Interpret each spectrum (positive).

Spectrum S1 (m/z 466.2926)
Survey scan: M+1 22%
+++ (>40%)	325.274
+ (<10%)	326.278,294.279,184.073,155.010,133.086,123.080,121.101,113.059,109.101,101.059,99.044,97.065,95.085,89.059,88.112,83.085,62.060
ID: [M+H]+ of LPE 17:1, C22H44NO7P (rule-based lipid annotation). The chain is known only by its carbons and double bonds. Elutes at 3.1 min. Collision energy 30.
Peak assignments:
325.274: C20H37O3+ (C2H8NO4P lost)
294.279: C19H36NO+ (C3H9O6P lost)
155.010: C3H8O5P+
123.080: C8H11O+
113.059: C6H9O2+
101.059: C5H9O2+
99.044: C5H7O2+
97.065: C6H9O+
95.085: C7H11+
89.059: C4H9O2+
88.112: C5H14N+
62.060: C2H8NO+

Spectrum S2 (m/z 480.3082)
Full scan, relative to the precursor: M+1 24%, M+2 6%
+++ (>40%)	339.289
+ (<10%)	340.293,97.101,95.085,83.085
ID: LPE 18:1, C23H46NO7P, [M+H]+; lysophosphatidylethanolamine by its class-specific fragments. Elutes at 3.1 min. Collision energy 30.
Peak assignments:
339.289: C21H39O3+ (C2H8NO4P lost)
95.085: C7H11+

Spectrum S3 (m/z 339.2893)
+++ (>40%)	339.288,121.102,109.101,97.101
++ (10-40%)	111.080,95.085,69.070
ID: Composition C21H39O3+; not identified further. Elutes at 3.1 min. Collision energy 30.
Peak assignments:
339.288: C21H39O3+ (precursor)
121.102: C9H13+
111.080: C7H11O+
109.101: C8H13+
97.101: C7H13+
95.085: C7H11+
69.070: C5H9+

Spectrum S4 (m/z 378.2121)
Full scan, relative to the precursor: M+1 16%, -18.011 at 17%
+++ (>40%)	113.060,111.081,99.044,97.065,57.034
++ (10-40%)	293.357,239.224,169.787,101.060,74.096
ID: Composition C17H32NO8+; not identified further. Elutes at 3.1 min. Collision energy 30.
Peak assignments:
113.060: C6H9O2+
111.081: C7H11O+
101.060: C5H9O2+
99.044: C5H7O2+
97.065: C6H9O+
57.034: C3H5O+

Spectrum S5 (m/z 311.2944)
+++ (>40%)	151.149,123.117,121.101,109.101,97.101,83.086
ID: Composition C20H39O2+; not identified further. Elutes at 3.1 min. Collision energy 30.
Ranked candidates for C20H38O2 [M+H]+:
13E-Octadecenyl acetate, CCCCC=CCCCCCCCCCCCCOC(C)=O, p=22%
other, p=78%
Peak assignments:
123.117: C9H15+ (C11H24O2 lost)
121.101: C9H13+ (C11H26O2 lost)
109.101: C8H13+
97.101: C7H13+
83.086: C6H11+

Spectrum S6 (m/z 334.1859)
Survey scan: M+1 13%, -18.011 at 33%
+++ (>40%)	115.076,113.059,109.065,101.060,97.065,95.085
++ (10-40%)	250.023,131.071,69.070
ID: Composition C15H28NO7+; not identified further. Elutes at 3.0 min. Collision energy 30.
Peak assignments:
131.071: C6H11O3+
115.076: C6H11O2+
113.059: C6H9O2+
109.065: C7H9O+
101.060: C5H9O2+
97.065: C6H9O+
95.085: C7H11+
69.070: C5H9+

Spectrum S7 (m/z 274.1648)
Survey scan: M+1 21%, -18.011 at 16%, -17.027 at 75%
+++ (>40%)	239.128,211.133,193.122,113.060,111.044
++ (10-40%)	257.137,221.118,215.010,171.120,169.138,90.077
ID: Ion C13H24NO5+, likely [M+NH4]+ of C13H20O5; structure open. Elutes at 3.0 min. Collision energy 30.
Peak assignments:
257.137: C13H21O5+ (NH3 lost)
239.128: C13H19O4+ (H2O + NH3 lost)
211.133: C12H19O3+ (CH5NO2 lost)
193.122: C12H17O2+ (CH7NO3 lost)
113.060: C6H9O2+ (C7H15NO3 lost)
111.044: C6H7O2+ (C7H17NO3 lost)

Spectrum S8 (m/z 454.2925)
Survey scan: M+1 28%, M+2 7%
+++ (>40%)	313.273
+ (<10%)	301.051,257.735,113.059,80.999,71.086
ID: Fragments are those of a lysophosphatidylethanolamine. Mass fits LPE 16:0, C21H44NO7P, as [M+H]+. Elutes at 3.1 min. Collision energy 30.
Peak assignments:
313.273: C19H37O3+ (C2H8NO4P lost)
113.059: C6H9O2+
71.086: C5H11+

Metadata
Mass spectrometer: Thermo Orbitrap ID-X Tribrid
Run type: pooled QC
Method: positive mode lipidomics, C18
Run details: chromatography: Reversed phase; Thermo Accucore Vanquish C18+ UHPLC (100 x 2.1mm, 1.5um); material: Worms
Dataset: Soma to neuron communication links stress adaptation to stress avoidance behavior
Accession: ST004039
